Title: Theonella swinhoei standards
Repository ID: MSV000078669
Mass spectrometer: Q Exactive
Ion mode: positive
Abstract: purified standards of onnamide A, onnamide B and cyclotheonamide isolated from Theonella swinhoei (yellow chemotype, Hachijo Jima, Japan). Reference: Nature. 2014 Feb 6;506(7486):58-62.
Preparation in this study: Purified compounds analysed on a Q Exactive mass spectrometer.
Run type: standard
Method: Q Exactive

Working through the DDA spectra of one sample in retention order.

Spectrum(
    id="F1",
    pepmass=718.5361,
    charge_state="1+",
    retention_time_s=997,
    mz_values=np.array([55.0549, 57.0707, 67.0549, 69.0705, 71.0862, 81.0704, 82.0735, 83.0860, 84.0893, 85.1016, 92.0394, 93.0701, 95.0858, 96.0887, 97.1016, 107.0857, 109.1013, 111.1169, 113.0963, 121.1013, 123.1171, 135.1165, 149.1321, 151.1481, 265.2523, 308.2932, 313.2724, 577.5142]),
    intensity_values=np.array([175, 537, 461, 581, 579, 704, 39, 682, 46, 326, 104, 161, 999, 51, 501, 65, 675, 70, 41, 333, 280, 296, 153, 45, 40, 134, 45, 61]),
    label=["C4H7+", "C4H9+", "C5H7+", "C5H9+", "C5H11+", "C6H9+", "", "C6H11+", "", "C6H13+", "", "C7H9+", "C7H11+", "", "C7H13+", "C8H11+", "C8H13+", "C8H15+", "C7H13O+", "C9H13+", "C9H15+", "C10H15+", "C11H17+", "C11H19+", "C18H33O+", "", "", ""]
)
The ion is C39H77NO8P+. Class: Glycerophospholipids.

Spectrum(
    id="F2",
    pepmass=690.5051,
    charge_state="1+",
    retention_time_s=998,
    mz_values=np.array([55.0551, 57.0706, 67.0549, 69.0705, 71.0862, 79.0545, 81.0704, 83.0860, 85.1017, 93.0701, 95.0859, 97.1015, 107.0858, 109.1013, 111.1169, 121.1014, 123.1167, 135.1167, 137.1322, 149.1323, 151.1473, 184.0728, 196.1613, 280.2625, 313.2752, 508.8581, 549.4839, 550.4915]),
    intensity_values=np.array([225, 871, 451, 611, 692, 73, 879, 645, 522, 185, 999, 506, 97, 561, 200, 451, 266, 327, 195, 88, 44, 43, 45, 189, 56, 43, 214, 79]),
    label=["C4H7+", "C4H9+", "C5H7+", "C5H9+", "C5H11+", "C6H7+", "C6H9+", "C6H11+", "C6H13+", "C7H9+", "C7H11+", "C7H13+", "C8H11+", "C8H13+", "C8H15+", "C9H13+", "C9H15+", "C10H15+", "C10H17+", "C11H17+", "", "", "", "", "C19H37O3+", "", "", ""]
)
The ion is C37H73NO8P+.

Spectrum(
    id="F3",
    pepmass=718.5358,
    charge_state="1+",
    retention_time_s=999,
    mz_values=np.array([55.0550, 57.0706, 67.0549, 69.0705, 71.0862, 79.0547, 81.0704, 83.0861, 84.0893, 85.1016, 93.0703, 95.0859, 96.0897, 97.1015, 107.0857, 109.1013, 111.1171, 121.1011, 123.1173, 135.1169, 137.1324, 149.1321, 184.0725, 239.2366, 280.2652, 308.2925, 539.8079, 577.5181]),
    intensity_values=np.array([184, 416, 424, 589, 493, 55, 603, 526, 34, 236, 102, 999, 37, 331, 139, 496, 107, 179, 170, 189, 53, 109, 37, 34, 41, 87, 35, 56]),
    label=["C4H7+", "C4H9+", "C5H7+", "C5H9+", "C5H11+", "C6H7+", "C6H9+", "C6H11+", "", "C6H13+", "C7H9+", "C7H11+", "", "C7H13+", "C8H11+", "C8H13+", "C8H15+", "C9H13+", "C9H15+", "C10H15+", "C10H17+", "C11H17+", "", "", "C18H34NO+", "", "", "C37H69O4+"]
)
The ion is C39H77NO8P+.

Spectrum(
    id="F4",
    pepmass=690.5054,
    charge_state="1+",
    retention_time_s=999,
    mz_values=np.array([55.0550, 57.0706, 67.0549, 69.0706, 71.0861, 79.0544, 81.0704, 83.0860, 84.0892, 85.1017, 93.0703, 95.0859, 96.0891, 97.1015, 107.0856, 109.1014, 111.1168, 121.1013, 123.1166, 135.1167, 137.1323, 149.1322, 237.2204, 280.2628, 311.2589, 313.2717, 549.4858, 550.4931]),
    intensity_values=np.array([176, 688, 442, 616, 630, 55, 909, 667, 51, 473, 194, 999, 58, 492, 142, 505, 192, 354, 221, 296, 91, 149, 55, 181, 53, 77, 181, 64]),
    label=["C4H7+", "C4H9+", "C5H7+", "C5H9+", "C5H11+", "C6H7+", "C6H9+", "C6H11+", "", "C6H13+", "C7H9+", "C7H11+", "", "C7H13+", "C8H11+", "C8H13+", "C8H15+", "C9H13+", "C9H15+", "C10H15+", "C10H17+", "C11H17+", "", "", "C19H35O3+", "", "", ""]
)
The ion is C37H73NO8P+.

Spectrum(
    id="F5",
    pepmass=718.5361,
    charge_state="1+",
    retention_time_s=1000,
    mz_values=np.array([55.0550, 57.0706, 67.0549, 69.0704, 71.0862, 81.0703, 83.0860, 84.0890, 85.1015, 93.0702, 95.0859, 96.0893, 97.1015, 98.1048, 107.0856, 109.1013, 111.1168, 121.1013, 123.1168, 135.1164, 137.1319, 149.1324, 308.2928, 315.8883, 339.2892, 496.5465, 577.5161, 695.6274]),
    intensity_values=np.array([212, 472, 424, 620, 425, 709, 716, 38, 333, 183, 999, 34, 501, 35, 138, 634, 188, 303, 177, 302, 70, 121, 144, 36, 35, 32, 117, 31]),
    label=["C4H7+", "C4H9+", "C5H7+", "C5H9+", "C5H11+", "C6H9+", "C6H11+", "", "C6H13+", "C7H9+", "C7H11+", "", "C7H13+", "", "C8H11+", "C8H13+", "C8H15+", "C9H13+", "C9H15+", "C10H15+", "C10H17+", "C11H17+", "", "", "", "", "", ""]
)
The ion is C39H77NO8P+.

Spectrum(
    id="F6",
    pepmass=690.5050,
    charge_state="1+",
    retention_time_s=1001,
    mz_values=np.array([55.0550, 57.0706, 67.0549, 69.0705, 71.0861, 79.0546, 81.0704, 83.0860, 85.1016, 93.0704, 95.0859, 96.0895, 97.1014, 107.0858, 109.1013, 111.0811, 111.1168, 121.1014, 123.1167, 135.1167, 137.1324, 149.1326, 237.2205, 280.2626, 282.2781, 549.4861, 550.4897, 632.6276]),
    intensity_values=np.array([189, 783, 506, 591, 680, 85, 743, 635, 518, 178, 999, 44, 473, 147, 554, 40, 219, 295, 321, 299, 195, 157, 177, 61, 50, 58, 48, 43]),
    label=["C4H7+", "C4H9+", "C5H7+", "C5H9+", "C5H11+", "C6H7+", "C6H9+", "C6H11+", "C6H13+", "C7H9+", "C7H11+", "", "C7H13+", "C8H11+", "C8H13+", "", "C8H15+", "C9H13+", "C9H15+", "C10H15+", "C10H17+", "C11H17+", "", "", "", "", "", ""]
)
The ion is C37H73NO8P+.

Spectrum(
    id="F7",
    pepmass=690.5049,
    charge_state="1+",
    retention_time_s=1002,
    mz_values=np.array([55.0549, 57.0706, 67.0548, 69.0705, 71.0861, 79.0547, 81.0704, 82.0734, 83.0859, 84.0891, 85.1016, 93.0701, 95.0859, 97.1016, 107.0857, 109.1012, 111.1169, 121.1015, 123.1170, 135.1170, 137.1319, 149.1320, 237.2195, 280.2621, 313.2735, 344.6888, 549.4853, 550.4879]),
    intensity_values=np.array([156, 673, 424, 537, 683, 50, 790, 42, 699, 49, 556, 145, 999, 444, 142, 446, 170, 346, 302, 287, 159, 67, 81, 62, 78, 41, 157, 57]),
    label=["C4H7+", "C4H9+", "C5H7+", "C5H9+", "C5H11+", "C6H7+", "C6H9+", "", "C6H11+", "", "C6H13+", "C7H9+", "C7H11+", "C7H13+", "C8H11+", "C8H13+", "C8H15+", "C9H13+", "C9H15+", "C10H15+", "C10H17+", "C11H17+", "", "", "C19H37O3+", "", "", ""]
)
The ion is C37H73NO8P+.

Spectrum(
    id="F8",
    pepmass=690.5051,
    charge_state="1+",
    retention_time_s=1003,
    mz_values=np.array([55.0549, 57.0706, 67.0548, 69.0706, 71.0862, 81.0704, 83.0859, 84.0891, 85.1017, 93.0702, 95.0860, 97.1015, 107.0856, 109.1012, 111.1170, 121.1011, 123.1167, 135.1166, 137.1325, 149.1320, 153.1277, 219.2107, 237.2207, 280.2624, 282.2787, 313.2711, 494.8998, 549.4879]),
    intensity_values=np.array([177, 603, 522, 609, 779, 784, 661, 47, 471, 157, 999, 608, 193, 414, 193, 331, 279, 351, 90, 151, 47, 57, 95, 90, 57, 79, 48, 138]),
    label=["C4H7+", "C4H9+", "C5H7+", "C5H9+", "C5H11+", "C6H9+", "C6H11+", "", "C6H13+", "C7H9+", "C7H11+", "C7H13+", "C8H11+", "C8H13+", "C8H15+", "C9H13+", "C9H15+", "C10H15+", "C10H17+", "C11H17+", "C10H17O+", "C16H27+", "", "", "C18H36NO+", "", "", "C35H65O4+"]
)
The ion is C37H73NO8P+.

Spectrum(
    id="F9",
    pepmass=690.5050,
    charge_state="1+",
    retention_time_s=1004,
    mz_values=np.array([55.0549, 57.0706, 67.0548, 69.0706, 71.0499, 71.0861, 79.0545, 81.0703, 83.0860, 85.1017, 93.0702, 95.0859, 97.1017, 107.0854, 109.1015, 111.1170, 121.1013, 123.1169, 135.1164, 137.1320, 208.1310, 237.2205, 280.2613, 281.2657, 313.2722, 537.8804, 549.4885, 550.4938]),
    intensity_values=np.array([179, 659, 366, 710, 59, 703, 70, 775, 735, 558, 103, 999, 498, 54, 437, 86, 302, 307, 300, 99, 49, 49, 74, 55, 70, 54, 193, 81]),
    label=["C4H7+", "C4H9+", "C5H7+", "C5H9+", "C4H7O+", "C5H11+", "C6H7+", "C6H9+", "C6H11+", "C6H13+", "C7H9+", "C7H11+", "C7H13+", "C8H11+", "C8H13+", "C8H15+", "C9H13+", "C9H15+", "C10H15+", "C10H17+", "", "", "", "", "", "", "C35H65O4+", ""]
)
The ion is C37H73NO8P+.

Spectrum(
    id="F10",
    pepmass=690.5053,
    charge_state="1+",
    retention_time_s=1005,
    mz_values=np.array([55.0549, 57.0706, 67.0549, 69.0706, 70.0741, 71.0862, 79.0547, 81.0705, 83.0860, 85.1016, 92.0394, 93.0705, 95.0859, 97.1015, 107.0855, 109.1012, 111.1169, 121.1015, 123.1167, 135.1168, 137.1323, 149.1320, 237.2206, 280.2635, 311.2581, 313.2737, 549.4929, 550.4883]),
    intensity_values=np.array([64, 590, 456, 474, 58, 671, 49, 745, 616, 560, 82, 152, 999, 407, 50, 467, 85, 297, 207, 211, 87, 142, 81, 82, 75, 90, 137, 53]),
    label=["C4H7+", "C4H9+", "C5H7+", "C5H9+", "", "C5H11+", "C6H7+", "C6H9+", "C6H11+", "C6H13+", "", "C7H9+", "C7H11+", "C7H13+", "C8H11+", "C8H13+", "C8H15+", "C9H13+", "C9H15+", "C10H15+", "C10H17+", "C11H17+", "", "C18H34NO+", "C19H35O3+", "C19H37O3+", "", ""]
)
The ion is C37H73NO8P+.

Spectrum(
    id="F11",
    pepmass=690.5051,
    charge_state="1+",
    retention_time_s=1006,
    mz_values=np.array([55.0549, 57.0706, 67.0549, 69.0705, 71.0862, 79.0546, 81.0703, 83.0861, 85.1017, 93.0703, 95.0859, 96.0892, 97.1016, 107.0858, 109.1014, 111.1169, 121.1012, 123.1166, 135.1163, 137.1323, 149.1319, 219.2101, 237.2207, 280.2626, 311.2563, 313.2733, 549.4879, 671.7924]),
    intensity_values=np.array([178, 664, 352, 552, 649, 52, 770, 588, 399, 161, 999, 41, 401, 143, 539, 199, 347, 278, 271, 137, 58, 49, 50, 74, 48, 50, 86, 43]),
    label=["C4H7+", "C4H9+", "C5H7+", "C5H9+", "C5H11+", "C6H7+", "C6H9+", "C6H11+", "C6H13+", "C7H9+", "C7H11+", "", "C7H13+", "C8H11+", "C8H13+", "C8H15+", "C9H13+", "C9H15+", "C10H15+", "C10H17+", "", "", "", "", "", "C19H37O3+", "C35H65O4+", ""]
)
The ion is C37H73NO8P+. Class: Glycerophospholipids.

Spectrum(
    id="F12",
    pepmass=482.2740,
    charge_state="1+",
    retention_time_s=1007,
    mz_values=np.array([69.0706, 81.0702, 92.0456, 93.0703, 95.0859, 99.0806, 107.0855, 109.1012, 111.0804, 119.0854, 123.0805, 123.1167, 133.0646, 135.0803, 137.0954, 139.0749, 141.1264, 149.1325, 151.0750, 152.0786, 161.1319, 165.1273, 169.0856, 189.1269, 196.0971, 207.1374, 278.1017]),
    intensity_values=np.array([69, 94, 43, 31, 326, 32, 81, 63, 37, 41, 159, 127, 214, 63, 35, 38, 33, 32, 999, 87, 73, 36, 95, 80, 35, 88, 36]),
    label=["C5H9+", "C6H9+", "", "", "C7H11+", "", "C8H11+", "C8H13+", "", "C9H11+", "C8H11O+", "C9H15+", "C9H9O+", "C9H11O+", "", "", "", "", "C9H11O2+", "", "", "", "C9H13O3+", "", "", "", ""]
)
The ion is C25H40NO8+.

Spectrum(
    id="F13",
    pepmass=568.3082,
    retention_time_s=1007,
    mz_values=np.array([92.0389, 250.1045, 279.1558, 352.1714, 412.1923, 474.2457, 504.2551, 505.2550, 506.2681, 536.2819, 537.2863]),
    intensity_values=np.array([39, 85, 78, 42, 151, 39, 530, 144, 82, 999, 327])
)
Unassigned.

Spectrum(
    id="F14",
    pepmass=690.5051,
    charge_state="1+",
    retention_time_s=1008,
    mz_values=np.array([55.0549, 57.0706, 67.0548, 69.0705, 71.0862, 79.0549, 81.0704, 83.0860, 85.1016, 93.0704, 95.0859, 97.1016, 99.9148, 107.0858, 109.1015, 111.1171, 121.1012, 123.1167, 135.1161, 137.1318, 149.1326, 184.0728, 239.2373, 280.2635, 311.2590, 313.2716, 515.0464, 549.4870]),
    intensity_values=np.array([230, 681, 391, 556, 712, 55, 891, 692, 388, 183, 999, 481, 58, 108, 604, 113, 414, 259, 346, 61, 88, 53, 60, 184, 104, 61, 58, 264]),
    label=["C4H7+", "C4H9+", "C5H7+", "C5H9+", "C5H11+", "C6H7+", "C6H9+", "C6H11+", "C6H13+", "C7H9+", "C7H11+", "C7H13+", "", "C8H11+", "C8H13+", "C8H15+", "C9H13+", "C9H15+", "", "", "C11H17+", "C5H15NO4P+", "C16H31O+", "C18H34NO+", "C19H35O3+", "", "", "C35H65O4+"]
)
The ion is C37H73NO8P+.

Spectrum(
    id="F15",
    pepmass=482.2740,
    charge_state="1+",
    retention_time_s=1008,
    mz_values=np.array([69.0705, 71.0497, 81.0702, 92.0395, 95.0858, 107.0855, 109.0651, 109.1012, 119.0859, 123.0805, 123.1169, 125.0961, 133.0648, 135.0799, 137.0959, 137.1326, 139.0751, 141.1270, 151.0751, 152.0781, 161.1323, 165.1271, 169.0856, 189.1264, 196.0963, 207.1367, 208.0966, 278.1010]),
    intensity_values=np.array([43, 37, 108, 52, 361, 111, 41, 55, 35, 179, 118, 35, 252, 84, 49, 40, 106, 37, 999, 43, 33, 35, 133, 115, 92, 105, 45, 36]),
    label=["C5H9+", "", "C6H9+", "", "C7H11+", "C8H11+", "C7H9O+", "C8H13+", "", "C8H11O+", "C9H15+", "", "C9H9O+", "C9H11O+", "C9H13O+", "C10H17+", "C8H11O2+", "", "C9H11O2+", "", "", "", "C9H13O3+", "", "", "", "C11H14NO3+", ""]
)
The ion is C25H40NO8+.

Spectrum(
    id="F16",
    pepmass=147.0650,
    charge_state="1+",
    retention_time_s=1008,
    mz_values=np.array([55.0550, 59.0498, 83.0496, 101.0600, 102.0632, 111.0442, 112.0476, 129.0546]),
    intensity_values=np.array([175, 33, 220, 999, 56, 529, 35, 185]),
    label=["C4H7+", "C3H7O+", "C5H7O+", "C5H9O2+", "", "C6H7O2+", "", "C6H9O3+"]
)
[M+H]+ of adipic acid (C6H10O4); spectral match. O=C(O)CCCCC(=O)O

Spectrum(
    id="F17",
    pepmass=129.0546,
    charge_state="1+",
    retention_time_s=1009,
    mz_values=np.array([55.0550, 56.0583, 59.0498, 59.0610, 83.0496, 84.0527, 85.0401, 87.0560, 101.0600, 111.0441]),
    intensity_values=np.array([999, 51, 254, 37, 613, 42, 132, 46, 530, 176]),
    label=["C4H7+", "", "C3H7O+", "", "C5H7O+", "", "", "", "C5H9O2+", "C6H7O2+"]
)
The ion is C6H9O3+. Possibly formed in the source.

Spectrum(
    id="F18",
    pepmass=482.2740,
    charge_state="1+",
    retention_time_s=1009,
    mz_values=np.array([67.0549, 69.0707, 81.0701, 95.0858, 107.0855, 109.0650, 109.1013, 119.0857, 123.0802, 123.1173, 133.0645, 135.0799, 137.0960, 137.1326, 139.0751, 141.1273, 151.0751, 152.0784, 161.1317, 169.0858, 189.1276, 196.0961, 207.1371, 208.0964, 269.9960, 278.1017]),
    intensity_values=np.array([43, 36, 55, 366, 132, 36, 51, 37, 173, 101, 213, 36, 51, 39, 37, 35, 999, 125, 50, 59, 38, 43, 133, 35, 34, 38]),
    label=["C5H7+", "", "C6H9+", "C7H11+", "C8H11+", "", "C8H13+", "", "C8H11O+", "C9H15+", "C9H9O+", "", "C9H13O+", "", "", "", "C9H11O2+", "", "", "C9H13O3+", "", "", "", "", "", ""]
)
The ion is C25H40NO8+.

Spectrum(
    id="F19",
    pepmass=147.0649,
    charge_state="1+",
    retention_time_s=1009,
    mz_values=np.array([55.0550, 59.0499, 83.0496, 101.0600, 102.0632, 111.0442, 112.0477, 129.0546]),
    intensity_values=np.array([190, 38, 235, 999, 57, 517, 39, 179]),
    label=["C4H7+", "C3H7O+", "C5H7O+", "C5H9O2+", "", "C6H7O2+", "", "C6H9O3+"]
)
Neutral formula C6H10O4 ([M+H]+); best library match adipic acid, SMILES O=C(O)CCCCC(=O)O. Regioisomers cannot be ruled out by MS2.

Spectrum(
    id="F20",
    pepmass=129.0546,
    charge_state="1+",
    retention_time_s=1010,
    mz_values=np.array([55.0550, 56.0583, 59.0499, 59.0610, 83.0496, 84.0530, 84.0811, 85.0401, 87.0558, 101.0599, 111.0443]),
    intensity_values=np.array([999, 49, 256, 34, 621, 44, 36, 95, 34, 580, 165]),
    label=["C4H7+", "", "C3H7O+", "", "C5H7O+", "", "", "", "", "C5H9O2+", "C6H7O2+"]
)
The ion is C6H9O3+. Possibly formed in the source.
